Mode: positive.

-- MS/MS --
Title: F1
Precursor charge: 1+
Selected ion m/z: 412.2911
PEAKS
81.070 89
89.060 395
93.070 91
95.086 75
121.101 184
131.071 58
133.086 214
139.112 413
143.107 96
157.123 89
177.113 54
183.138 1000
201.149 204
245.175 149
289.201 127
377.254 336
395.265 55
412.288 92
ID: Ion C19H42NO8+, likely [M+NH4]+ of C19H38O8; structure open. Eluted at 408 s.
Peak formulas, by exact mass: 412.288 C19H42NO8+ (precursor) | 395.265 C19H39O8+ (loss of NH3) | 377.254 C19H37O7+ (loss of H2O + NH3) | 201.149 C11H21O3+ | 183.138 C11H19O2+ | 157.123 C9H17O2+ | 143.107 C8H15O2+ | 139.112 C9H15O+ | 131.071 C6H11O3+ | 121.101 C9H13+ | 95.086 C7H11+ | 93.070 C7H9+ | 89.060 C4H9O2+ | 81.070 C6H9+

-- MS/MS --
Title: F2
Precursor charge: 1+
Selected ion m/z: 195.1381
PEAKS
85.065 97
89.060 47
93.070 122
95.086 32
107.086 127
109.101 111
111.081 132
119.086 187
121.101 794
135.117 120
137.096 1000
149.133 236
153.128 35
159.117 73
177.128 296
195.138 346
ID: Composition C12H19O2+; not identified further. Eluted at 409 s.
Peak formulas, by exact mass: 195.138 C12H19O2+ (precursor) | 177.128 C12H17O+ (loss of H2O) | 159.117 C12H15+ (loss of 2 H2O) | 149.133 C11H17+ (loss of CH2O2) | 137.096 C9H13O+ (loss of C3H6O) | 135.117 C10H15+ (loss of C2H4O2) | 121.101 C9H13+ (loss of C3H6O2) | 119.086 C9H11+ (loss of C3H8O2) | 111.081 C7H11O+ (loss of C5H8O) | 109.101 C8H13+ (loss of C4H6O2) | 107.086 C8H11+ (loss of C4H8O2) | 93.070 C7H9+ | 85.065 C5H9O+

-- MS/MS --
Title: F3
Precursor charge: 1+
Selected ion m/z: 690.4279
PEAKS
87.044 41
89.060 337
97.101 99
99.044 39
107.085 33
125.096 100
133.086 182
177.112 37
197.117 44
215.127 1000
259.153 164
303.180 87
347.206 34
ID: Ion C31H64NO15+, likely [M+NH4]+ of C31H60O15; structure open. Eluted at 411 s.
Peak formulas, by exact mass: 259.153 C13H23O5+ | 215.127 C11H19O4+ | 197.117 C11H17O3+ | 125.096 C8H13O+ | 97.101 C7H13+ | 89.060 C4H9O2+ | 87.044 C4H7O2+
Candidates for C31H60O15 [M+NH4]+, with the chance of each: O=C(O)CCCCCCCC(=O)OCCOCCOCCOCCOCCOCCOCCOCCOCCOCCOCCO (in silico) (0.20) | something else (0.80)

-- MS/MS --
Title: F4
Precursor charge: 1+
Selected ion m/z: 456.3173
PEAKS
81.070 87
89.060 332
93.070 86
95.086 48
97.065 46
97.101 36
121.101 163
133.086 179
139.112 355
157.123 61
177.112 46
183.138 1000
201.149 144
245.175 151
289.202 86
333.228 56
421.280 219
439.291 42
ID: Ion C21H46NO9+, likely [M+NH4]+ of C21H42O9; structure open. Eluted at 412 s.
Peak formulas, by exact mass: 439.291 C21H43O9+ (loss of NH3) | 421.280 C21H41O8+ (loss of H2O + NH3) | 245.175 C13H25O4+ | 201.149 C11H21O3+ | 183.138 C11H19O2+ | 157.123 C9H17O2+ | 139.112 C9H15O+ | 121.101 C9H13+ | 97.065 C6H9O+ | 95.086 C7H11+ | 93.070 C7H9+ | 89.060 C4H9O2+ | 81.070 C6H9+
Candidates for C21H42O9 [M+NH4]+, with the chance of each: O=C(CCCCCCCCO)OCCOCCOCCOCCOCCOCCO (in silico) (0.07) | O=C(O)CCCCCCCCOCCOCCOCCOCCOCCOCCO (in silico) (0.03) | something else (0.90)

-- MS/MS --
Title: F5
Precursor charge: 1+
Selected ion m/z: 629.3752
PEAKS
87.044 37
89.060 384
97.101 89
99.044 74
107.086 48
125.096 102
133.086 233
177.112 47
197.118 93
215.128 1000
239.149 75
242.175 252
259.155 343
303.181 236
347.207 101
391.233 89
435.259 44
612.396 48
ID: Ion C29H57O14+, likely [M+H]+ of C29H56O14; structure open. Eluted at 415 s.
Peak formulas, by exact mass: 435.259 C21H39O9+ | 391.233 C19H35O8+ | 347.207 C17H31O7+ | 303.181 C15H27O6+ | 259.155 C13H23O5+ | 239.149 C10H23O6+ | 215.128 C11H19O4+ | 197.118 C11H17O3+ | 125.096 C8H13O+ | 107.086 C8H11+ | 99.044 C5H7O2+ | 97.101 C7H13+ | 89.060 C4H9O2+
Candidates for C29H56O14 [M+H]+, with the chance of each: O=C(O)CCCCCCCC(=O)OCCOCCOCCOCCOCCOCCOCCOCCOCCOCCO (in silico) (0.14) | O=C(CCCCCCCC(=O)OCCOCCOCCOCCOCCO)OCCOCCOCCOCCOCCO (in silico) (0.03) | O=C(CCCCCCCC(=O)OCCOCCOCCOCCOCCOCCO)OCCOCCOCCOCCO (in silico) (0.03) | something else (0.80)

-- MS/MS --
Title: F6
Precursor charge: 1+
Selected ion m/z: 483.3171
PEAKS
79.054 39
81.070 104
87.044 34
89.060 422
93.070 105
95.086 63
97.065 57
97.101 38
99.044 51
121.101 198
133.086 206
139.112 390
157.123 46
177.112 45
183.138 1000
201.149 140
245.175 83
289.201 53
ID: Ion C23H47O10+, likely [M+H]+ of C23H46O10; structure open. Eluted at 415 s.
Peak formulas, by exact mass: 289.201 C15H29O5+ | 245.175 C13H25O4+ | 201.149 C11H21O3+ | 183.138 C11H19O2+ | 157.123 C9H17O2+ | 139.112 C9H15O+ | 121.101 C9H13+ | 99.044 C5H7O2+ | 97.065 C6H9O+ | 95.086 C7H11+ | 93.070 C7H9+ | 89.060 C4H9O2+ | 81.070 C6H9+

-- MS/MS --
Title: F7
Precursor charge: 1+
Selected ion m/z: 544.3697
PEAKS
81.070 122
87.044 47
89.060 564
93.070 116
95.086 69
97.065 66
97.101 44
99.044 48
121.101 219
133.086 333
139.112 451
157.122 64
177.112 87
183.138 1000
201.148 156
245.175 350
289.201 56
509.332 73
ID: Ion C25H54NO11+, likely [M+NH4]+ of C25H50O11; structure open. Eluted at 418 s.
Peak formulas, by exact mass: 509.332 C25H49O10+ (loss of H2O + NH3) | 289.201 C15H29O5+ | 245.175 C13H25O4+ | 201.148 C11H21O3+ | 183.138 C11H19O2+ | 157.122 C9H17O2+ | 139.112 C9H15O+ | 121.101 C9H13+ | 99.044 C5H7O2+ | 97.101 C7H13+ | 97.065 C6H9O+ | 95.086 C7H11+ | 93.070 C7H9+ | 89.060 C4H9O2+ | 87.044 C4H7O2+ | 81.070 C6H9+

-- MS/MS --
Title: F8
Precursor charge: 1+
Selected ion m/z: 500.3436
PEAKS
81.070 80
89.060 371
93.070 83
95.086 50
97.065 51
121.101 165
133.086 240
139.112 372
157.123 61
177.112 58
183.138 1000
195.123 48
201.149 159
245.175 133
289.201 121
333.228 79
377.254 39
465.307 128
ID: Ion C23H50NO10+, likely [M+NH4]+ of C23H46O10; structure open. Eluted at 418 s.
Peak formulas, by exact mass: 465.307 C23H45O9+ (loss of H2O + NH3) | 245.175 C13H25O4+ | 201.149 C11H21O3+ | 195.123 C8H19O5+ | 183.138 C11H19O2+ | 157.123 C9H17O2+ | 139.112 C9H15O+ | 121.101 C9H13+ | 97.065 C6H9O+ | 95.086 C7H11+ | 93.070 C7H9+ | 89.060 C4H9O2+ | 81.070 C6H9+

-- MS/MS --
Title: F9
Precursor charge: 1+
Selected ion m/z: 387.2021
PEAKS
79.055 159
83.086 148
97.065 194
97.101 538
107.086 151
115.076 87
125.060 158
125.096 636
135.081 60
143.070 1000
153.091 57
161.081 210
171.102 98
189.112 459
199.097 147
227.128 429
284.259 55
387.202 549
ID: Ion formula probably C19H31O8+. Eluted at 419 s.
Peak formulas, by exact mass: 387.202 C19H31O8+ (precursor) | 227.128 C12H19O4+ | 199.097 C10H15O4+ | 189.112 C9H17O4+ | 171.102 C9H15O3+ | 161.081 C7H13O4+ | 153.091 C9H13O2+ | 143.070 C7H11O3+ | 135.081 C9H11O+ | 125.096 C8H13O+ | 125.060 C7H9O2+ | 115.076 C6H11O2+ | 107.086 C8H11+ | 97.101 C7H13+ | 97.065 C6H9O+ | 83.086 C6H11+ | 79.055 C6H7+

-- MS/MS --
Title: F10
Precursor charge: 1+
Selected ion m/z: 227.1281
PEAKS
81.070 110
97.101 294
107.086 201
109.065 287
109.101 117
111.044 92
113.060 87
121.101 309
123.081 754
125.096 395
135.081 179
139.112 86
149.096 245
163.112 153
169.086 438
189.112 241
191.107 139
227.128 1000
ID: Composition C12H19O4+; not identified further. Eluted at 420 s.
Peak formulas, by exact mass: 227.128 C12H19O4+ (precursor) | 191.107 C12H15O2+ (loss of 2 H2O) | 189.112 C9H17O4+ (loss of C3H2) | 169.086 C9H13O3+ (loss of C3H6O) | 163.112 C11H15O+ (loss of CH2O2 + H2O) | 149.096 C10H13O+ (loss of C2H6O3) | 139.112 C9H15O+ (loss of C3H4O3) | 135.081 C9H11O+ (loss of C3H8O3) | 125.096 C8H13O+ | 123.081 C8H11O+ | 121.101 C9H13+ | 113.060 C6H9O2+ | 111.044 C6H7O2+ | 109.101 C8H13+ | 109.065 C7H9O+ | 107.086 C8H11+ | 97.101 C7H13+ | 81.070 C6H9+

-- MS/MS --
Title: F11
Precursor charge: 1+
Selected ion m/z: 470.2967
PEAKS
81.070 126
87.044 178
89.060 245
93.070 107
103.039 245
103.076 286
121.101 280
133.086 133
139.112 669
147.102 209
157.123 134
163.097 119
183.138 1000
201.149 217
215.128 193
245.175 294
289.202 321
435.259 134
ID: Ion C21H44NO10+, likely [M+NH4]+ of C21H40O10; structure open. Eluted at 420 s.
Peak formulas, by exact mass: 435.259 C21H39O9+ (loss of H2O + NH3) | 289.202 C15H29O5+ | 245.175 C13H25O4+ | 215.128 C11H19O4+ | 201.149 C11H21O3+ | 183.138 C11H19O2+ | 163.097 C7H15O4+ | 157.123 C9H17O2+ | 147.102 C7H15O3+ | 139.112 C9H15O+ | 121.101 C9H13+ | 103.076 C5H11O2+ | 103.039 C4H7O3+ | 93.070 C7H9+ | 89.060 C4H9O2+ | 87.044 C4H7O2+ | 81.070 C6H9+

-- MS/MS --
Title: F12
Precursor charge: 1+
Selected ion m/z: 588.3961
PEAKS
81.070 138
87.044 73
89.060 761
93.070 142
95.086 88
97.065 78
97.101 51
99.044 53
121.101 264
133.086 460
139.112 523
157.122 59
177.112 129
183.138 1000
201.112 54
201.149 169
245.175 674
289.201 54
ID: Ion C27H58NO12+, likely [M+NH4]+ of C27H54O12; structure open. Eluted at 422 s.
Peak formulas, by exact mass: 289.201 C15H29O5+ | 245.175 C13H25O4+ | 201.149 C11H21O3+ | 201.112 C10H17O4+ | 183.138 C11H19O2+ | 157.122 C9H17O2+ | 139.112 C9H15O+ | 121.101 C9H13+ | 99.044 C5H7O2+ | 97.101 C7H13+ | 97.065 C6H9O+ | 95.086 C7H11+ | 93.070 C7H9+ | 89.060 C4H9O2+ | 87.044 C4H7O2+ | 81.070 C6H9+

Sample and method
Source given for the study: environmental samples
Mass spectrometer: Q Exactive
Material: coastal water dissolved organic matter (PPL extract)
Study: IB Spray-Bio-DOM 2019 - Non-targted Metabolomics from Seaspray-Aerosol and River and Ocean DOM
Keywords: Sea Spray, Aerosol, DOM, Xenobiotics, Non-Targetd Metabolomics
